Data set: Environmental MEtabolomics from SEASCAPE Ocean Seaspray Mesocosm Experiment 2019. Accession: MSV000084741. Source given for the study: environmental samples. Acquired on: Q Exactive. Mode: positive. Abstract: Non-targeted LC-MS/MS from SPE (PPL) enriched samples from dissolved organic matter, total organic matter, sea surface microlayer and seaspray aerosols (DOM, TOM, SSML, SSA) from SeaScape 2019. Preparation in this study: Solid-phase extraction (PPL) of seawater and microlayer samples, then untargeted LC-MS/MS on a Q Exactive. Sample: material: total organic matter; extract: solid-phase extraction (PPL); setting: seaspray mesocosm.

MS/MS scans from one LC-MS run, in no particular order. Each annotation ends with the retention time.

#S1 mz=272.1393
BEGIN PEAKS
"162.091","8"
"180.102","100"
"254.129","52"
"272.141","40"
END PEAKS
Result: C15H18N3O2+ fits the precursor and fragments; [M+H]+ of C15H17N3O2. Structure not assigned. It comes off at 9.87 min.
Peak formulas, by exact mass: m/z 272.141 C15H18N3O2+ (precursor); m/z 254.129 C15H16N3O+ (H2O lost); m/z 180.102 C10H14NO2+ (C5H4N2 lost); m/z 162.091 C10H12NO+

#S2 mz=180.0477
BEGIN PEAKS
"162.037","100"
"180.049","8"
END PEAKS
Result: The ion is C9H10NOS+. It comes off at 8.50 min.
Chance of each structure for C9H9NOS [M+H]+: 1-(1,3-benzothiazol-2-yl)ethanol, CC(O)c1nc2ccccc2s1, p=0.13; 2-oxo-N-phenylpropanethioamide, CC(=O)C(=S)Nc1ccccc1, p=0.03; not listed, p=0.84
Peak formulas, by exact mass: m/z 180.049 C9H10NOS+ (precursor); m/z 162.037 C9H8NS+ (H2O lost)

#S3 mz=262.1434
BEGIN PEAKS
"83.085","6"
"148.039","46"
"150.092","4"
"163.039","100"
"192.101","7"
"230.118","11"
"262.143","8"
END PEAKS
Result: The ion is C15H20NO3+. Likely class: Benzene and substituted derivatives. It comes off at 11.55 min.
Peak formulas, by exact mass: m/z 262.143 C15H20NO3+ (precursor); m/z 230.118 C14H16NO2+ (CH4O lost); m/z 192.101 C11H14NO2+ (C4H6O lost); m/z 163.039 C9H7O3+ (C6H13N lost); m/z 150.092 C9H12NO+; m/z 148.039 C8H6NO2+; m/z 83.085 C6H11+

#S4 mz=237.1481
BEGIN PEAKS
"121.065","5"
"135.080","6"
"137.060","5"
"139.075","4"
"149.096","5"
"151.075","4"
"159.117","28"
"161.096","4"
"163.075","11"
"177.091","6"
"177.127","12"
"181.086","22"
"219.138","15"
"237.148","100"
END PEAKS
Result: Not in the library, but it fragments like Zerumbone epoxide (CC1=CCCC2(C)OC2CC(C)(C)C=CC1=O) offset by +1.9793 = +O -CH2. Formula C14H20O3, [M+H]+. The link is tentative. It comes off at 10.11 min.
Peak formulas, by exact mass: m/z 237.148 C14H21O3+ (precursor); m/z 219.138 C14H19O2+ (H2O lost); m/z 181.086 C10H13O3+ (C4H8 lost); m/z 177.127 C12H17O+ (C2H4O2 lost); m/z 177.091 C11H13O2+ (C3H8O lost); m/z 163.075 C10H11O2+ (C4H10O lost); m/z 161.096 C11H13O+ (C3H8O2 lost); m/z 159.117 C12H15+ (C2H6O3 lost); m/z 151.075 C9H11O2+ (C5H10O lost); m/z 149.096 C10H13O+ (C4H8O2 lost); m/z 139.075 C8H11O2+ (C6H10O lost); m/z 137.060 C8H9O2+; m/z 135.080 C9H11O+; m/z 121.065 C8H9O+

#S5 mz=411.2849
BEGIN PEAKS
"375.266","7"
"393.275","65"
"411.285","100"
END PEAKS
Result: Likely formula C22H38N2O5 ([M+H]+, ion C22H39N2O5+). It comes off at 9.15 min.
Peak formulas, by exact mass: m/z 411.285 C22H39N2O5+ (precursor); m/z 393.275 C22H37N2O4+ (H2O lost)
